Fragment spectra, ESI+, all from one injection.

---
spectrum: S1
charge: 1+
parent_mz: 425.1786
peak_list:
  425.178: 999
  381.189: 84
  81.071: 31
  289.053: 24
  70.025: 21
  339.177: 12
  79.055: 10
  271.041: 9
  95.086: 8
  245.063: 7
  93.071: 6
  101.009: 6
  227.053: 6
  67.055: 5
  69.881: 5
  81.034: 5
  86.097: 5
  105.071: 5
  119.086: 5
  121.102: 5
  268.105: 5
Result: Ion C19H30NaO9+, likely [M+Na]+ of C19H30O9; structure open. (p = 0.96). Collision energy 27.5.
Assigned peaks: 67.055 C5H7+; 79.055 C6H7+; 81.034 C5H5O+; 81.071 C6H9+; 93.071 C7H9+; 95.086 C7H11+; 105.071 C8H9+; 119.086 C9H11+; 121.102 C9H13+; 227.053 C8H12NaO6+ loss of C11H18O3; 245.063 C8H14NaO7+ loss of C11H16O2; 381.189 C18H30NaO7+ loss of CO2; 425.178 C19H30NaO9+ precursor
Possible structures for C19H30O9 [M+Na]+ (probability): C=CC(C)(CCC=C(C)C)OC1OC(COC(=O)CC(=O)O)C(O)C(O)C1O, p=0.25; CC(C)=CCCC(C)=CCOC1OC(COC(=O)CC(=O)O)C(O)C(O)C1O, p=0.10; none of these, p=0.65

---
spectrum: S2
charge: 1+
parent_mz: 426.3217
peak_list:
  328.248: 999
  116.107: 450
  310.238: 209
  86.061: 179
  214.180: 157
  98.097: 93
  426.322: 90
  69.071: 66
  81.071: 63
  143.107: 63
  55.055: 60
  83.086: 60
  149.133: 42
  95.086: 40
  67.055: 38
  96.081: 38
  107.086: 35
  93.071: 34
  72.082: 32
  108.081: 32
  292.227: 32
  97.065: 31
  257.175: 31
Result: Tentative composition C24H44NO5+. (p = 0.63). Collision energy 27.5.
Assigned peaks: 55.055 C4H7+; 69.071 C5H9+; 81.071 C6H9+; 83.086 C6H11+; 86.061 C4H8NO+; 95.086 C7H11+; 98.097 C6H12N+; 116.107 C6H14NO+; 143.107 C8H15O2+; 149.133 C11H17+; 214.180 C12H24NO2+; 310.238 C18H32NO3+ loss of C6H12O2; 328.248 C18H34NO4+ loss of C6H10O; 426.322 C24H44NO5+ precursor

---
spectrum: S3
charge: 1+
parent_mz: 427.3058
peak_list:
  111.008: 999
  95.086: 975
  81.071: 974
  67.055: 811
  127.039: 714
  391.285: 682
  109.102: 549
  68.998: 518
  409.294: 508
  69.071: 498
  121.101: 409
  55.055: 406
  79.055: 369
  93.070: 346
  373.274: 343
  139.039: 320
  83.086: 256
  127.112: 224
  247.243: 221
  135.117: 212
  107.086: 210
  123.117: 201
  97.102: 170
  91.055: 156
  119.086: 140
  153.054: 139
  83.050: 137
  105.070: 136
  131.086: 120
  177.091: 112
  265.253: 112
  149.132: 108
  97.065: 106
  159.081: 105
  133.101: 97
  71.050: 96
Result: Ion C24H43O6+, likely [M+H]+ of C24H42O6; structure open. (p = 0.99). Collision energy 27.5.
Assigned peaks: 55.055 C4H7+; 67.055 C5H7+; 68.998 C3HO2+; 69.071 C5H9+; 71.050 C4H7O+; 79.055 C6H7+; 81.071 C6H9+; 83.050 C5H7O+; 83.086 C6H11+; 91.055 C7H7+; 93.070 C7H9+; 95.086 C7H11+; 97.065 C6H9O+; 97.102 C7H13+; 105.070 C8H9+; 107.086 C8H11+; 109.102 C8H13+; 111.008 C5H3O3+; 119.086 C9H11+; 121.101 C9H13+; 123.117 C9H15+; 127.039 C6H7O3+; 127.112 C8H15O+; 131.086 C10H11+; 133.101 C10H13+; 135.117 C10H15+; 139.039 C7H7O3+; 149.132 C11H17+; 153.054 C8H9O3+; 159.081 C11H11O+; 177.091 C11H13O2+; 247.243 C18H31+ loss of C6H12O6; 265.253 C18H33O+ loss of C6H10O5; 373.274 C24H37O3+ loss of 3 H2O; 391.285 C24H39O4+ loss of 2 H2O
Possible structures for C24H42O6 [M+H]+ (probability): O=c1cc(O)cc(CC(O)CCCCCCCCCCC(O)CCCCCCO)o1 (in silico), p=0.13; O=c1cc(O)cc(CC(O)CC(O)CCCCCCCCCCCCCCCO)o1 (in silico), p=0.04; none of these, p=0.83

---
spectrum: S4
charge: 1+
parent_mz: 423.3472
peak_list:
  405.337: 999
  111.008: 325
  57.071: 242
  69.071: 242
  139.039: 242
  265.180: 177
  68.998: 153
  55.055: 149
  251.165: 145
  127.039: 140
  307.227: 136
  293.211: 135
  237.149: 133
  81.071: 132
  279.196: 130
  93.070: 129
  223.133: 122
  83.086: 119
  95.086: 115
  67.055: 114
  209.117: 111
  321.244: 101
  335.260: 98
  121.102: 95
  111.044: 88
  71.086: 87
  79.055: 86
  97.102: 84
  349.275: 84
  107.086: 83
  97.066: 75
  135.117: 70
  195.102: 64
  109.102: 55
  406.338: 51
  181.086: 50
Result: Composition C26H47O4+; not identified further. Likely class: Fatty Acyls. (p = 1.00). Collision energy 27.5.
Assigned peaks: 55.055 C4H7+; 57.071 C4H9+; 67.055 C5H7+; 68.998 C3HO2+; 69.071 C5H9+; 71.086 C5H11+; 79.055 C6H7+; 81.071 C6H9+; 83.086 C6H11+; 93.070 C7H9+; 95.086 C7H11+; 97.066 C6H9O+; 97.102 C7H13+; 107.086 C8H11+; 109.102 C8H13+; 111.008 C5H3O3+; 111.044 C6H7O2+; 121.102 C9H13+; 127.039 C6H7O3+; 135.117 C10H15+; 139.039 C7H7O3+; 181.086 C10H13O3+; 195.102 C11H15O3+; 209.117 C12H17O3+; 223.133 C13H19O3+; 237.149 C14H21O3+ loss of C12H26O; 251.165 C15H23O3+ loss of C11H24O; 265.180 C16H25O3+ loss of C10H22O; 279.196 C17H27O3+ loss of C9H20O; 293.211 C18H29O3+ loss of C8H18O; 321.244 C20H33O3+ loss of C6H14O; 335.260 C21H35O3+ loss of C5H12O; 349.275 C22H37O3+ loss of C4H10O; 405.337 C26H45O3+ loss of H2O

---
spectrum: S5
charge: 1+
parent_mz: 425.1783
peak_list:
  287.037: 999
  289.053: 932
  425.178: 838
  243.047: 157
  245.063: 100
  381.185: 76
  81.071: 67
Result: Ion C19H30NaO9+, likely [M+Na]+ of C19H30O9; structure open. (p = 0.97). Collision energy 27.5.
Assigned peaks: 81.071 C6H9+; 243.047 C8H12NaO7+ loss of C11H18O2; 245.063 C8H14NaO7+ loss of C11H16O2; 287.037 C9H12NaO9+ loss of C10H18; 289.053 C9H14NaO9+ loss of C10H16; 425.178 C19H30NaO9+ precursor
Possible structures for C19H30O9 [M+Na]+ (probability): C=CC(C)(CCC=C(C)C)OC1OC(COC(=O)CC(=O)O)C(O)C(O)C1O, p=0.49; CC(C)=CCCC(C)=CCOC1OC(COC(=O)CC(=O)O)C(O)C(O)C1O, p=0.18; none of these, p=0.33

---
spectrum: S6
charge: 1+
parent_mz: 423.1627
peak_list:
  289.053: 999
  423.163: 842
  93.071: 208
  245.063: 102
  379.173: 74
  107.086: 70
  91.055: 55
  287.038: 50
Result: Ion C19H28NaO9+, likely [M+Na]+ of C19H28O9; structure open. Likely class: Prenol lipids. (p = 0.97). Collision energy 27.5.
Assigned peaks: 91.055 C7H7+; 93.071 C7H9+; 107.086 C8H11+; 245.063 C8H14NaO7+ loss of C11H14O2; 287.038 C9H12NaO9+ loss of C10H16; 289.053 C9H14NaO9+ loss of C10H14; 379.173 C18H28NaO7+ loss of CO2; 423.163 C19H28NaO9+ precursor

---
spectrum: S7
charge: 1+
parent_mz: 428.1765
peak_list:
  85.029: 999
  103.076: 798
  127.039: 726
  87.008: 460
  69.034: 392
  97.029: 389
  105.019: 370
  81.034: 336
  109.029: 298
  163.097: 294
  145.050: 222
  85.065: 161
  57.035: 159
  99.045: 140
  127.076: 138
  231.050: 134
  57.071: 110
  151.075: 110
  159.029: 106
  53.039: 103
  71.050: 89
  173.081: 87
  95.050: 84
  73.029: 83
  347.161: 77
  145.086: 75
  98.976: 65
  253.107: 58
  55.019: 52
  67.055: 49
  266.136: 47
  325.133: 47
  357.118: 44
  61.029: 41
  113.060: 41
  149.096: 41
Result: Ion C16H30NO12+, likely [M+NH4]+ of C16H26O12; structure open. (p = 0.98). Collision energy 27.5.
Assigned peaks: 53.039 C4H5+; 55.019 C3H3O+; 57.035 C3H5O+; 57.071 C4H9+; 61.029 C2H5O2+; 67.055 C5H7+; 69.034 C4H5O+; 71.050 C4H7O+; 73.029 C3H5O2+; 81.034 C5H5O+; 85.029 C4H5O2+; 85.065 C5H9O+; 87.008 C3H3O3+; 95.050 C6H7O+; 97.029 C5H5O2+; 99.045 C5H7O2+; 103.076 C5H11O2+; 105.019 C3H5O4+; 109.029 C6H5O2+; 113.060 C6H9O2+; 127.039 C6H7O3+; 127.076 C7H11O2+; 145.050 C6H9O4+; 145.086 C7H13O3+; 149.096 C10H13O+; 151.075 C9H11O2+; 159.029 C6H7O5+; 163.097 C7H15O4+; 173.081 C8H13O4+; 231.050 C9H11O7+ loss of C7H19NO5; 253.107 C13H17O5+ loss of C3H13NO7; 357.118 C16H21O9+ loss of H9NO3

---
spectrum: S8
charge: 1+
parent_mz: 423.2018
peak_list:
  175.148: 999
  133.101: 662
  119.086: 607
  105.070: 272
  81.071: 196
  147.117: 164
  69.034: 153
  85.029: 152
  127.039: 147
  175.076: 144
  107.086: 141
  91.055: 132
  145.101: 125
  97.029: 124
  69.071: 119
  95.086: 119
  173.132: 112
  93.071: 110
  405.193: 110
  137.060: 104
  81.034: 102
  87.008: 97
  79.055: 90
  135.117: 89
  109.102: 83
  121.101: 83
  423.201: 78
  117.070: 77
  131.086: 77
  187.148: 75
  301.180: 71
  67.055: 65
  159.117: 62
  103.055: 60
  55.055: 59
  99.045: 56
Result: Composition C22H31O8+; not identified further. (p = 0.97). Collision energy 27.5.
Assigned peaks: 55.055 C4H7+; 67.055 C5H7+; 69.034 C4H5O+; 69.071 C5H9+; 79.055 C6H7+; 81.034 C5H5O+; 81.071 C6H9+; 85.029 C4H5O2+; 87.008 C3H3O3+; 91.055 C7H7+; 93.071 C7H9+; 95.086 C7H11+; 97.029 C5H5O2+; 99.045 C5H7O2+; 103.055 C8H7+; 105.070 C8H9+; 107.086 C8H11+; 109.102 C8H13+; 117.070 C9H9+; 119.086 C9H11+; 121.101 C9H13+; 127.039 C6H7O3+; 131.086 C10H11+; 133.101 C10H13+; 135.117 C10H15+; 137.060 C8H9O2+; 145.101 C11H13+; 147.117 C11H15+; 159.117 C12H15+; 173.132 C13H17+; 175.076 C11H11O2+; 175.148 C13H19+; 301.180 C19H25O3+ loss of C3H6O5; 423.201 C22H31O8+ precursor

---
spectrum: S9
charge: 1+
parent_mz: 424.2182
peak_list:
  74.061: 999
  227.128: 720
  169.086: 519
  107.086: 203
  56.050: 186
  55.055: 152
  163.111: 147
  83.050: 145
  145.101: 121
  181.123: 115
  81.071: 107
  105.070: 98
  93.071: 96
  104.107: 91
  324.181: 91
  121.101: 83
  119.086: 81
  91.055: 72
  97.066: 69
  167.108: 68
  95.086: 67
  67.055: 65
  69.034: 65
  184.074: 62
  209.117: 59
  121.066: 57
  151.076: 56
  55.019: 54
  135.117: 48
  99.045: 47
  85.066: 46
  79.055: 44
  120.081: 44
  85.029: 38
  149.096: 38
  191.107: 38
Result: Composition C18H34NO10+; not identified further. (p = 1.00). Collision energy 27.5.
Assigned peaks: 55.019 C3H3O+; 55.055 C4H7+; 67.055 C5H7+; 69.034 C4H5O+; 79.055 C6H7+; 81.071 C6H9+; 83.050 C5H7O+; 85.066 C5H9O+; 91.055 C7H7+; 93.071 C7H9+; 95.086 C7H11+; 97.066 C6H9O+; 99.045 C5H7O2+; 105.070 C8H9+; 107.086 C8H11+; 119.086 C9H11+; 121.066 C8H9O+; 121.101 C9H13+; 135.117 C10H15+; 145.101 C11H13+; 151.076 C9H11O2+; 163.111 C11H15O+; 167.108 C10H15O2+; 169.086 C9H13O3+; 181.123 C11H17O2+; 209.117 C12H17O3+; 227.128 C12H19O4+ loss of C6H15NO6; 324.181 C17H26NO5+ loss of CH8O5

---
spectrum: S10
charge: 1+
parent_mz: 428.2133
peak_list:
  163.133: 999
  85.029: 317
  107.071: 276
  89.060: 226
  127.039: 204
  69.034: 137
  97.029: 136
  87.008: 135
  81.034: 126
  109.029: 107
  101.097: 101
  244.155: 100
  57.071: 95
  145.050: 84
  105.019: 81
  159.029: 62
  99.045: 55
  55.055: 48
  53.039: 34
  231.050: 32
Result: Ion C17H34NO11+, likely [M+NH4]+ of C17H30O11; structure open. Likely class: Organooxygen compounds. (p = 0.97). Collision energy 27.5.
Assigned peaks: 55.055 C4H7+; 57.071 C4H9+; 69.034 C4H5O+; 81.034 C5H5O+; 85.029 C4H5O2+; 87.008 C3H3O3+; 89.060 C4H9O2+; 97.029 C5H5O2+; 99.045 C5H7O2+; 101.097 C6H13O+; 105.019 C3H5O4+; 107.071 C4H11O3+; 109.029 C6H5O2+; 127.039 C6H7O3+; 145.050 C6H9O4+; 159.029 C6H7O5+; 163.133 C8H19O3+; 244.155 C12H22NO4+ loss of C5H12O7
Possible structures for C17H30O11 [M+NH4]+ (probability): CCCCOCCOCCOC1OC(COC(=O)CC(=O)O)C(O)C(O)C1O (in silico), p=0.22; none of these, p=0.78

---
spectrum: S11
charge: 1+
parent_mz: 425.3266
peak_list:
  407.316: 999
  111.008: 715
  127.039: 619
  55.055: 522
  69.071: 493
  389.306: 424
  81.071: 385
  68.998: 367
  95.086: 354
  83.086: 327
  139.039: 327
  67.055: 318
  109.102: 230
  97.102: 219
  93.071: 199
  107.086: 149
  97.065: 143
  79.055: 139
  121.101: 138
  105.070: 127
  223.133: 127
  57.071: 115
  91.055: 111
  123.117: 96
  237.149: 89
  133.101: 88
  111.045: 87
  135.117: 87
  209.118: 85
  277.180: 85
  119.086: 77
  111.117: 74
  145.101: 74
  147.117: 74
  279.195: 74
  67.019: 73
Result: Ion C25H45O5+, likely [M+H]+ of C25H44O5; structure open. Likely class: Fatty Acyls. (p = 0.99). Collision energy 27.5.
Assigned peaks: 55.055 C4H7+; 57.071 C4H9+; 67.019 C4H3O+; 67.055 C5H7+; 68.998 C3HO2+; 69.071 C5H9+; 79.055 C6H7+; 81.071 C6H9+; 83.086 C6H11+; 91.055 C7H7+; 93.071 C7H9+; 95.086 C7H11+; 97.065 C6H9O+; 97.102 C7H13+; 105.070 C8H9+; 107.086 C8H11+; 109.102 C8H13+; 111.008 C5H3O3+; 111.045 C6H7O2+; 111.117 C8H15+; 119.086 C9H11+; 121.101 C9H13+; 123.117 C9H15+; 127.039 C6H7O3+; 133.101 C10H13+; 135.117 C10H15+; 139.039 C7H7O3+; 145.101 C11H13+; 147.117 C11H15+; 209.118 C12H17O3+; 223.133 C13H19O3+; 237.149 C14H21O3+ loss of C11H24O2; 389.306 C25H41O3+ loss of 2 H2O; 407.316 C25H43O4+ loss of H2O

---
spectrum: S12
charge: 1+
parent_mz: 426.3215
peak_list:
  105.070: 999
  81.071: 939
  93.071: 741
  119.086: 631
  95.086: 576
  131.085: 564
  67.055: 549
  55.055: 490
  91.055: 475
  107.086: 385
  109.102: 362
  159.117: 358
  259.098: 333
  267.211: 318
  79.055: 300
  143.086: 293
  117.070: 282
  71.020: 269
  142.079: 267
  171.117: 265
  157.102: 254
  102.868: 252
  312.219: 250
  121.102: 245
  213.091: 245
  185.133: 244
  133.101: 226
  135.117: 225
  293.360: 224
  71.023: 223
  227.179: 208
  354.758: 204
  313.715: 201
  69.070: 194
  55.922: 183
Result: Composition C24H44NO5+; not identified further. (p = 1.00). Collision energy 27.5.
Assigned peaks: 55.055 C4H7+; 67.055 C5H7+; 69.070 C5H9+; 79.055 C6H7+; 81.071 C6H9+; 91.055 C7H7+; 93.071 C7H9+; 95.086 C7H11+; 105.070 C8H9+; 107.086 C8H11+; 109.102 C8H13+; 117.070 C9H9+; 119.086 C9H11+; 121.102 C9H13+; 131.085 C10H11+; 133.101 C10H13+; 135.117 C10H15+; 142.079 C11H10+•; 143.086 C11H11+; 157.102 C12H13+; 159.117 C12H15+; 171.117 C13H15+; 185.133 C14H17+; 213.091 C14H13O2+; 312.219 C17H30NO4+ loss of C7H14O

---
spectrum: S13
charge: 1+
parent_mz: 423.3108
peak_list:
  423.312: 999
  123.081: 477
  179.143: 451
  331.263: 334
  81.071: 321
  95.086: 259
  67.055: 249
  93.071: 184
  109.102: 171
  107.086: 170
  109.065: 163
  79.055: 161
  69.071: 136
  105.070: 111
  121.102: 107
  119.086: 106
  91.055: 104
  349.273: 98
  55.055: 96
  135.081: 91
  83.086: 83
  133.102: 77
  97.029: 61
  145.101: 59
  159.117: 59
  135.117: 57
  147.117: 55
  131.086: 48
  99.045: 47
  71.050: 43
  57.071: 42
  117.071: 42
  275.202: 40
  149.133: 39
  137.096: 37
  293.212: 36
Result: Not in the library, but it fragments like MG 18:3 offset by +70.0419 = +C4H6O. (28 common, 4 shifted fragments) So [M+H]+ of C25H42O5. The formula is firmer than the structure. Collision energy 27.5.
Assigned peaks: 55.055 C4H7+; 57.071 C4H9+; 67.055 C5H7+; 69.071 C5H9+; 71.050 C4H7O+; 79.055 C6H7+; 81.071 C6H9+; 83.086 C6H11+; 91.055 C7H7+; 93.071 C7H9+; 95.086 C7H11+; 105.070 C8H9+; 107.086 C8H11+; 109.102 C8H13+; 117.071 C9H9+; 119.086 C9H11+; 121.102 C9H13+; 131.086 C10H11+; 133.102 C10H13+; 135.081 C9H11O+; 135.117 C10H15+; 137.096 C9H13O+; 145.101 C11H13+; 147.117 C11H15+; 149.133 C11H17+; 159.117 C12H15+; 179.143 C12H19O+; 331.263 C22H35O2+ loss of C3H8O3; 423.312 C25H43O5+ precursor

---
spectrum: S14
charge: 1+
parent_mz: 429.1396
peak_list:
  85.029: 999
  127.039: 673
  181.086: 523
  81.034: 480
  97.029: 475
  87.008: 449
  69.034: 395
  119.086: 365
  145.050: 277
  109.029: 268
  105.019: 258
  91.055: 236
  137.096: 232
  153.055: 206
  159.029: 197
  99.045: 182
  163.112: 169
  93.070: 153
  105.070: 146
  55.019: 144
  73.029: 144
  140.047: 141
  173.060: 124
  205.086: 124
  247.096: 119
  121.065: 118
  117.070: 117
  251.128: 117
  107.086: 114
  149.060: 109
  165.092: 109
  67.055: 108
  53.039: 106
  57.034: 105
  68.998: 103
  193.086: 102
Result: Ion C19H25O11+, likely [M+H]+ of C19H24O11; structure open. (p = 0.97). Collision energy 27.5.
Assigned peaks: 53.039 C4H5+; 55.019 C3H3O+; 57.034 C3H5O+; 67.055 C5H7+; 68.998 C3HO2+; 69.034 C4H5O+; 73.029 C3H5O2+; 81.034 C5H5O+; 85.029 C4H5O2+; 87.008 C3H3O3+; 91.055 C7H7+; 93.070 C7H9+; 97.029 C5H5O2+; 99.045 C5H7O2+; 105.019 C3H5O4+; 105.070 C8H9+; 107.086 C8H11+; 109.029 C6H5O2+; 117.070 C9H9+; 119.086 C9H11+; 121.065 C8H9O+; 127.039 C6H7O3+; 137.096 C9H13O+; 140.047 C7H8O3+•; 145.050 C6H9O4+; 149.060 C9H9O2+; 153.055 C8H9O3+; 159.029 C6H7O5+; 163.112 C11H15O+; 165.092 C10H13O2+; 173.060 C11H9O2+; 181.086 C10H13O3+; 193.086 C11H13O3+; 205.086 C12H13O3+; 247.096 C14H15O4+ loss of C5H10O7; 251.128 C14H19O4+ loss of C5H6O7

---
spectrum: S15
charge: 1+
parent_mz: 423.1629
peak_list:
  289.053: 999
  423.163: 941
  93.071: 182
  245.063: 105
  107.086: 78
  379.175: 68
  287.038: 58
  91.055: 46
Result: Ion C19H28NaO9+, likely [M+Na]+ of C19H28O9; structure open. Likely class: Prenol lipids. (p = 0.95). Collision energy 27.5.
Assigned peaks: 91.055 C7H7+; 93.071 C7H9+; 107.086 C8H11+; 245.063 C8H14NaO7+ loss of C11H14O2; 287.038 C9H12NaO9+ loss of C10H16; 289.053 C9H14NaO9+ loss of C10H14; 423.163 C19H28NaO9+ precursor

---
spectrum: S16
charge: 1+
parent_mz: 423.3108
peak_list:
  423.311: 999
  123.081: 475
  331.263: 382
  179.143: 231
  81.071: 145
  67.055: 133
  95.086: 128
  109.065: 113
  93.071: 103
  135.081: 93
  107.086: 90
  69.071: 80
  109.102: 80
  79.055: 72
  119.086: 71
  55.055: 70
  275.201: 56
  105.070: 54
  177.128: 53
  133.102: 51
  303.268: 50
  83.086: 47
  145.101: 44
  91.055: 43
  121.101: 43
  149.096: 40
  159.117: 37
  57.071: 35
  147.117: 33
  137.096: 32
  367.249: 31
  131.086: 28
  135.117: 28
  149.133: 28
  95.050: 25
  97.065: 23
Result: Ion C25H43O5+, likely [M+H]+ of C25H42O5; structure open. (p = 0.82). Collision energy 27.5.
Assigned peaks: 55.055 C4H7+; 57.071 C4H9+; 67.055 C5H7+; 69.071 C5H9+; 79.055 C6H7+; 81.071 C6H9+; 83.086 C6H11+; 91.055 C7H7+; 93.071 C7H9+; 95.050 C6H7O+; 95.086 C7H11+; 97.065 C6H9O+; 105.070 C8H9+; 107.086 C8H11+; 109.065 C7H9O+; 109.102 C8H13+; 119.086 C9H11+; 121.101 C9H13+; 123.081 C8H11O+; 131.086 C10H11+; 133.102 C10H13+; 135.081 C9H11O+; 135.117 C10H15+; 137.096 C9H13O+; 145.101 C11H13+; 147.117 C11H15+; 149.096 C10H13O+; 149.133 C11H17+; 159.117 C12H15+; 177.128 C12H17O+; 179.143 C12H19O+; 275.201 C18H27O2+ loss of C7H16O3; 331.263 C22H35O2+ loss of C3H8O3; 367.249 C21H35O5+ loss of C4H8; 423.311 C25H43O5+ precursor
Possible structures for C25H42O5 [M+H]+ (probability): CCCCCc1oc(C=CCCCCCCCCC(=O)OCC(O)CO)c(C)c1C (in silico), p=0.16; none of these, p=0.84

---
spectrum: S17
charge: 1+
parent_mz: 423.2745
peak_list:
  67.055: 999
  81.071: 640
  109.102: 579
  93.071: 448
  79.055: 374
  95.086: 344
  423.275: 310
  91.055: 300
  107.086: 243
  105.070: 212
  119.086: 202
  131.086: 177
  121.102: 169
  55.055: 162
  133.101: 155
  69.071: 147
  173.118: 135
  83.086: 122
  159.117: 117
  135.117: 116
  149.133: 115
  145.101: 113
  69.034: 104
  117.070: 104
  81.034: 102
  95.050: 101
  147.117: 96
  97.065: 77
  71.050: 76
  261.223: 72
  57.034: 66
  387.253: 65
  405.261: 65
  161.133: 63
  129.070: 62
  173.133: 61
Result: Composition C24H39O6+; not identified further. (p = 0.99). Collision energy 27.5.
Assigned peaks: 55.055 C4H7+; 57.034 C3H5O+; 67.055 C5H7+; 69.034 C4H5O+; 69.071 C5H9+; 71.050 C4H7O+; 79.055 C6H7+; 81.034 C5H5O+; 81.071 C6H9+; 83.086 C6H11+; 91.055 C7H7+; 93.071 C7H9+; 95.050 C6H7O+; 95.086 C7H11+; 97.065 C6H9O+; 105.070 C8H9+; 107.086 C8H11+; 109.102 C8H13+; 117.070 C9H9+; 119.086 C9H11+; 121.102 C9H13+; 129.070 C10H9+; 131.086 C10H11+; 133.101 C10H13+; 135.117 C10H15+; 145.101 C11H13+; 147.117 C11H15+; 149.133 C11H17+; 159.117 C12H15+; 161.133 C12H17+; 173.118 C9H17O3+; 173.133 C13H17+; 261.223 C18H29O+ loss of C6H10O5; 387.253 C24H35O4+ loss of 2 H2O; 423.275 C24H39O6+ precursor

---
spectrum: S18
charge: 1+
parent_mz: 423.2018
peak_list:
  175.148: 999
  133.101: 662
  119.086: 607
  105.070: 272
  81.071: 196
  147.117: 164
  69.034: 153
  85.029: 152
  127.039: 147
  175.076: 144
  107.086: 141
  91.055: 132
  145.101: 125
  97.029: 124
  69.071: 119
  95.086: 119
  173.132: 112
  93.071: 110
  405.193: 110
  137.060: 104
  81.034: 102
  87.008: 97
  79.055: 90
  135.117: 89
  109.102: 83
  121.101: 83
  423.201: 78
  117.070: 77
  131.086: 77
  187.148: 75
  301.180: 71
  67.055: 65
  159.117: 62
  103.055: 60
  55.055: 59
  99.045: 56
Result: Composition C22H31O8+; not identified further. (p = 0.97). Collision energy 27.5.
Assigned peaks: 55.055 C4H7+; 67.055 C5H7+; 69.034 C4H5O+; 69.071 C5H9+; 79.055 C6H7+; 81.034 C5H5O+; 81.071 C6H9+; 85.029 C4H5O2+; 87.008 C3H3O3+; 91.055 C7H7+; 93.071 C7H9+; 95.086 C7H11+; 97.029 C5H5O2+; 99.045 C5H7O2+; 103.055 C8H7+; 105.070 C8H9+; 107.086 C8H11+; 109.102 C8H13+; 117.070 C9H9+; 119.086 C9H11+; 121.101 C9H13+; 127.039 C6H7O3+; 131.086 C10H11+; 133.101 C10H13+; 135.117 C10H15+; 137.060 C8H9O2+; 145.101 C11H13+; 147.117 C11H15+; 159.117 C12H15+; 173.132 C13H17+; 175.076 C11H11O2+; 175.148 C13H19+; 301.180 C19H25O3+ loss of C3H6O5; 423.201 C22H31O8+ precursor

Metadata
Source given for the study: Helianthus annuus
Instrument: Q Exactive
Project: Reference metabolome of Helianthus annuus, several tissues, redundant spectra removed
